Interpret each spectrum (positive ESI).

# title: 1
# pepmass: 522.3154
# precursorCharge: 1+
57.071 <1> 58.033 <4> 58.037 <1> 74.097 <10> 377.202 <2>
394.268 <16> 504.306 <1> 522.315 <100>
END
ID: Ion C25H45N3NaO7+, likely [M+Na]+ of C25H45N3O7; structure open. Likely class: Fatty Acyls. Another ion of the same compound would help confirm this. Estimated probability 0.93. Eluted at 5.2 min.

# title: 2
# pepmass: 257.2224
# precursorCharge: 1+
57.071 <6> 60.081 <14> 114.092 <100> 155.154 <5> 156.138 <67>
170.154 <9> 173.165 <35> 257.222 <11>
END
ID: Fragment formulas: 173.165 C9H21N2O+, 156.138 C9H18NO+, 114.092 C6H12NO+, 60.081 C3H10N+. The ion is C14H29N2O2+. Estimated probability 0.99. Eluted at 5.2 min.

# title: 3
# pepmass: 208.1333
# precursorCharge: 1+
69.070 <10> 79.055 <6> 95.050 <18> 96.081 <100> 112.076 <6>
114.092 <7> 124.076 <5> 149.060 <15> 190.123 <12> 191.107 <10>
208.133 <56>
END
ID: Fragment formulas: 191.107 C12H15O2+, 190.123 C12H16NO+, 149.060 C9H9O2+, 96.081 C6H10N+, 95.050 C6H7O+, 69.070 C5H9+. The ion is C12H18NO2+. Estimated probability 0.99. Eluted at 5.2 min.

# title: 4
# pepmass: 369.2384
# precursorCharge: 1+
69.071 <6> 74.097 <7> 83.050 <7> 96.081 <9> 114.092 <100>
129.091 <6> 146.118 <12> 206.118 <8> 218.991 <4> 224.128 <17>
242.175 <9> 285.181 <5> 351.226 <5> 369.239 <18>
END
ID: Fragment formulas: 242.175 C13H24NO3+, 224.128 C12H18NO3+, 206.118 C12H16NO2+, 146.118 C7H16NO2+, 114.092 C6H12NO+, 96.081 C6H10N+. The ion is C19H33N2O5+. Likely class: Fatty Acyls. Estimated probability 1.00. Eluted at 5.2 min.

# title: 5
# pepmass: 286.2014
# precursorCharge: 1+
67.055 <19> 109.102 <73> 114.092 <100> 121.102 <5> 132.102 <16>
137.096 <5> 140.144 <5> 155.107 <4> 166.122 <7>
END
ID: The ion is C15H28NO4+. Estimated probability 1.00. Eluted at 5.3 min.

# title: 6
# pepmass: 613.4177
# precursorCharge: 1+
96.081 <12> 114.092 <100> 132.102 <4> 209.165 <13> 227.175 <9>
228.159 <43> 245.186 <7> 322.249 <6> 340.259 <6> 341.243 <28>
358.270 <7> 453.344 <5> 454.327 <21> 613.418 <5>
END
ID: Main product ions: 245.186 C12H25N2O3+, 228.159 C12H22NO3+, 227.175 C12H23N2O2+, 209.165 C12H21N2O+, 114.092 C6H12NO+, 96.081 C6H10N+. Ion C31H57N4O8+, likely [M+H]+ of C31H56N4O8; structure open. Estimated probability 0.92. Eluted at 5.3 min.

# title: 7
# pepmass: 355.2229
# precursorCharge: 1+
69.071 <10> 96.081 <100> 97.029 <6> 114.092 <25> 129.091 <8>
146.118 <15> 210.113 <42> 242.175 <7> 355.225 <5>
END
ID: The ion is C18H31N2O5+. Estimated probability 0.96. Eluted at 5.3 min.

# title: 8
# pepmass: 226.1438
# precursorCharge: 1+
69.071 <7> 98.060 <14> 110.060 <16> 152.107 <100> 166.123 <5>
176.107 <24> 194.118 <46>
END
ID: Fragments: 194.118 C11H16NO2+, 152.107 C9H14NO+. The ion is C12H20NO3+. Estimated probability 1.00. Eluted at 5.4 min.

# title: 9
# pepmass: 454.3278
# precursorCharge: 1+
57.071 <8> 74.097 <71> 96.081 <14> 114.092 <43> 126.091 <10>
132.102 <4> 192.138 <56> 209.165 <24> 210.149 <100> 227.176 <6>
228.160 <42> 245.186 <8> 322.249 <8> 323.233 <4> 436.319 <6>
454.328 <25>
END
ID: Fragment formulas: 210.149 C12H20NO2+, 192.138 C12H18NO+, 74.097 C4H12N+. The ion is C24H44N3O5+. Estimated probability 0.97. Eluted at 5.4 min.

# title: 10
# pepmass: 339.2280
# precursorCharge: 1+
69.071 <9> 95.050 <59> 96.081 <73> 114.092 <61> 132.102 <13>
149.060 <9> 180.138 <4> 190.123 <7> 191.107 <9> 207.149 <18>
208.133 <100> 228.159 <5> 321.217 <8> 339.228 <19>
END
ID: Peaks explained: 208.133 C12H18NO2+, 114.092 C6H12NO+, 96.081 C6H10N+, 95.050 C6H7O+. The ion is C18H31N2O4+. Estimated probability 1.00. Eluted at 5.4 min.

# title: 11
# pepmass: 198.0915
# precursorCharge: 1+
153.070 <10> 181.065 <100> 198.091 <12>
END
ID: Fragments: 181.065 C13H9O+, 153.070 C12H9+. The ion is C13H12NO+. Estimated probability 1.00. Eluted at 5.5 min.

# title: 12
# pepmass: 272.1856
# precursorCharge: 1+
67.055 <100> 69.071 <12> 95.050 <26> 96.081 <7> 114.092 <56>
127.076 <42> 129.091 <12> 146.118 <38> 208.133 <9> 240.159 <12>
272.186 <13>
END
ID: Fragment formulas: 127.076 C7H11O2+, 114.092 C6H12NO+, 67.055 C5H7+. The ion is C14H26NO4+. Likely class: Fatty Acyls. Estimated probability 1.00. Eluted at 5.5 min.

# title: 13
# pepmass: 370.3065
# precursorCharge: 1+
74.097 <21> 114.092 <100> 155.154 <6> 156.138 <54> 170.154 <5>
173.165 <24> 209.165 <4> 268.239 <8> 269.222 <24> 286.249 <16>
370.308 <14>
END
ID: Peaks explained: 286.249 C15H32N3O2+, 269.222 C15H29N2O2+, 173.165 C9H21N2O+, 156.138 C9H18NO+, 114.092 C6H12NO+, 74.097 C4H12N+. The ion is C20H40N3O3+. Likely class: Fatty Acyls. Estimated probability 1.00. Eluted at 5.5 min.

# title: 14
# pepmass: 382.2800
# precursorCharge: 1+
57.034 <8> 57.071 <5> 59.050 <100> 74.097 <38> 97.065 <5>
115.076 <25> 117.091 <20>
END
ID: Fragment formulas: 115.076 C6H11O2+, 59.050 C3H7O+. The ion is C18H40NO7+. Likely class: Organooxygen compounds. Estimated probability 0.97. Eluted at 5.6 min.

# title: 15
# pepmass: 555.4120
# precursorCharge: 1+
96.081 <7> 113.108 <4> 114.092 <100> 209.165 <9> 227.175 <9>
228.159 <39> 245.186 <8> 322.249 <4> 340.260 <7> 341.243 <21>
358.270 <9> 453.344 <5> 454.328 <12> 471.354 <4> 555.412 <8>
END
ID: Fragments: 341.243 C18H33N2O4+, 228.159 C12H22NO3+, 114.092 C6H12NO+. Ion C29H55N4O6+, likely [M+H]+ of C29H54N4O6; structure open. Estimated probability 0.93. Eluted at 5.6 min.
Candidates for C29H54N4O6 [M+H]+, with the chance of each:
CCCCC(=O)NCCCCCC(=O)NCCCCCC(=O)NCCCCCC(=O)NCCCCCC(=O)O (in silico) 0.16
something else 0.84

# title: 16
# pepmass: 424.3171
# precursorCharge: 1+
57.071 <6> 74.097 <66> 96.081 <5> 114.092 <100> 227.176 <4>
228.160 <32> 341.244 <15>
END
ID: The ion is C23H42N3O4+. Another ion of the same compound would help confirm this. Estimated probability 0.93. Eluted at 5.6 min.

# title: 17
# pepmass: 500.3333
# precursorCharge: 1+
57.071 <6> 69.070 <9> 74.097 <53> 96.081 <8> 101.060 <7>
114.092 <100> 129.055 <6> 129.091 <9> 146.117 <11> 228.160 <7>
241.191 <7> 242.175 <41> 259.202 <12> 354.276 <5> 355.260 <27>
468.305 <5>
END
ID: Fragments: 242.175 C13H24NO3+, 114.092 C6H12NO+, 74.097 C4H12N+. Ion C25H46N3O7+, likely [M+H]+ of C25H45N3O7; structure open. Likely class: Fatty Acyls. Estimated probability 0.98. Eluted at 5.6 min.

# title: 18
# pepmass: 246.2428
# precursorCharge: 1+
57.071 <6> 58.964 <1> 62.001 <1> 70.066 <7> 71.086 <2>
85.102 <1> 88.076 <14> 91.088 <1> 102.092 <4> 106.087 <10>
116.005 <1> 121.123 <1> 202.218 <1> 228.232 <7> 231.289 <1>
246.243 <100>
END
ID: Peaks explained: 228.232 C14H30NO+, 71.086 C5H11+, 57.071 C4H9+. The ion is C14H32NO2+. Estimated probability 1.00. Eluted at 5.7 min.

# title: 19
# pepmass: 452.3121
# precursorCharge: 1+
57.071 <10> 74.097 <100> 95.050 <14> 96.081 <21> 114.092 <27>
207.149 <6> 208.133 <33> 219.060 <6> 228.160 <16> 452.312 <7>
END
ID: Peaks explained: 208.133 C12H18NO2+, 114.092 C6H12NO+, 96.081 C6H10N+, 74.097 C4H12N+. The ion is C24H42N3O5+. Estimated probability 0.97. Eluted at 5.7 min.

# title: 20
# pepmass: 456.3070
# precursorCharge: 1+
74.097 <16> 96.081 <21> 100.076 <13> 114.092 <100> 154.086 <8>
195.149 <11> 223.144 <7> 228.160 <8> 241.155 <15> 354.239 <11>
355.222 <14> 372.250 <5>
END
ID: Fragment formulas: 354.239 C18H32N3O4+, 241.155 C12H21N2O3+, 114.092 C6H12NO+, 100.076 C5H10NO+, 96.081 C6H10N+, 74.097 C4H12N+. C23H42N3O6+ fits the precursor and fragments; [M+H]+ of C23H41N3O6. Structure not assigned. Eluted at 5.7 min.

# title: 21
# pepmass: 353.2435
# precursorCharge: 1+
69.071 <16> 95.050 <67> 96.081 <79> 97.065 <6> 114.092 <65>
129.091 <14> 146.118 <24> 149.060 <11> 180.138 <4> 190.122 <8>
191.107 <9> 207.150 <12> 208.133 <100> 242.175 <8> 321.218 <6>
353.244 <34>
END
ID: Fragment formulas: 208.133 C12H18NO2+, 96.081 C6H10N+, 95.050 C6H7O+. The ion is C19H33N2O4+. Likely class: Fatty Acyls. Estimated probability 0.99. Eluted at 5.8 min.

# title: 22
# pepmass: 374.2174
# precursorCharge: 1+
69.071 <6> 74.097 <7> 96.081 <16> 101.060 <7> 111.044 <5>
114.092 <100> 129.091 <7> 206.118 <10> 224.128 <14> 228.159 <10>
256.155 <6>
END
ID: Ion C18H32NO7+, likely [M+H]+ of C18H31NO7; structure open. Estimated probability 0.99. Eluted at 5.8 min.

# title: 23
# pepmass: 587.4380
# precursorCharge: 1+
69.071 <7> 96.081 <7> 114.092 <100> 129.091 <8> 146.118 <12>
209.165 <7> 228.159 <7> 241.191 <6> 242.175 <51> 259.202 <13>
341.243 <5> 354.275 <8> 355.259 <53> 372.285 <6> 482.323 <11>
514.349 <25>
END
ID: Ion C30H59N4O7+, likely [M+NH4]+ of C30H55N3O7; structure open. Estimated probability 0.95. Eluted at 6.0 min.

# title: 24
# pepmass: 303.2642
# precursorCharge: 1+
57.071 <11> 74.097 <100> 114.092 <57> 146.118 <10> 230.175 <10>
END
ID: The ion is C16H35N2O3+. Another ion of the same compound would help confirm this. Estimated probability 0.91. Eluted at 6.0 min.

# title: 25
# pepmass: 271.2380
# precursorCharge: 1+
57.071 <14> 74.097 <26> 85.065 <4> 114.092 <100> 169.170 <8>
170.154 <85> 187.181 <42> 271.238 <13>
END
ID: Peaks explained: 187.181 C10H23N2O+, 170.154 C10H20NO+, 114.092 C6H12NO+, 74.097 C4H12N+. Ion C15H31N2O2+, likely [M+H]+ of C15H30N2O2; structure open. Likely class: Fatty Acyls. Estimated probability 0.99. Eluted at 6.1 min.
Candidates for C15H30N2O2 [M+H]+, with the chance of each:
CC(C)CNC(=O)CCCCCNC(=O)CC(C)C (in silico) 0.08
CCCCNC(=O)CCCCCNC(=O)CCCC (in silico) 0.04
something else 0.88

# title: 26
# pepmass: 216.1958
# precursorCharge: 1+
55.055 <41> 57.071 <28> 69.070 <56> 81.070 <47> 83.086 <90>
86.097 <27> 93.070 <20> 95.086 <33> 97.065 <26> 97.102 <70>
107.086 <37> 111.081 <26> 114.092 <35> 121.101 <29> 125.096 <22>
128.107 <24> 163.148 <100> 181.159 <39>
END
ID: Peaks explained: 163.148 C12H19+, 97.102 C7H13+, 83.086 C6H11+. The ion is C12H26NO2+. Likely class: Fatty Acyls. Estimated probability 1.00. Eluted at 6.1 min.
Candidates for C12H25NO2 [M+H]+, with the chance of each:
12-hydroxydodecanamide, NC(=O)CCCCCCCCCCCO 0.15
3-hydroxydodecanamide, CCCCCCCCCC(O)CC(N)=O 0.07
something else 0.78

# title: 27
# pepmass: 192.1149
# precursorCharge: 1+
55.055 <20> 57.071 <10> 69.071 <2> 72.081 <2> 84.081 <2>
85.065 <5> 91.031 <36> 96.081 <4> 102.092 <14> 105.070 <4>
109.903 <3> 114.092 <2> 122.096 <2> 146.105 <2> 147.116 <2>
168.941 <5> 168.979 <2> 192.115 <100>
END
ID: Main product ions: 102.092 C5H12NO+, 91.031 C4H8Cl+, 55.055 C4H7+. Ion C9H19ClNO+, likely [M+H]+ of C9H18ClNO; structure open. Estimated probability 0.98. Eluted at 6.1 min.
Candidates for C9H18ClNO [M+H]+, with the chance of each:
N-(4-chlorobutyl)pentanamide, CCCCC(=O)NCCCCCl 0.43
N-(4-chlorobutyl)-3-methylbutanamide, CC(C)CC(=O)NCCCCCl 0.18
something else 0.39

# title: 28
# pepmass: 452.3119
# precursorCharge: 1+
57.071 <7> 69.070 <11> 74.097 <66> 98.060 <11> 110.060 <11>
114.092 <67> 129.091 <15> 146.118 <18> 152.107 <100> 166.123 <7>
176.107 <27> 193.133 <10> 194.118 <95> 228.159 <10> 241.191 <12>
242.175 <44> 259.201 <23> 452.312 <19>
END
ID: Assigned ions: 242.175 C13H24NO3+, 194.118 C11H16NO2+, 176.107 C11H14NO+, 152.107 C9H14NO+, 114.092 C6H12NO+, 74.097 C4H12N+. The ion is C24H42N3O5+. Estimated probability 0.99. Eluted at 6.3 min.

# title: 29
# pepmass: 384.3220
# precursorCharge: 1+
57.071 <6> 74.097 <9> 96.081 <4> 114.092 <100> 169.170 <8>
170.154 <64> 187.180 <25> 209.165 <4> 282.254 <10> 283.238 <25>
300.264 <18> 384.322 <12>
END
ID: Fragments: 170.154 C10H20NO+, 114.092 C6H12NO+. Ion C21H42N3O3+, likely [M+H]+ of C21H41N3O3; structure open. Likely class: Fatty Acyls. Estimated probability 0.99. Eluted at 6.3 min.

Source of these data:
Source given for the study: environmental samples
Mass spectrometer: Q Exactive
Sample: material: seawater dissolved organic matter (PPL extract); method: LC-MS/MS positive mode, Q Exactive; setting: CTD cast seawater
Data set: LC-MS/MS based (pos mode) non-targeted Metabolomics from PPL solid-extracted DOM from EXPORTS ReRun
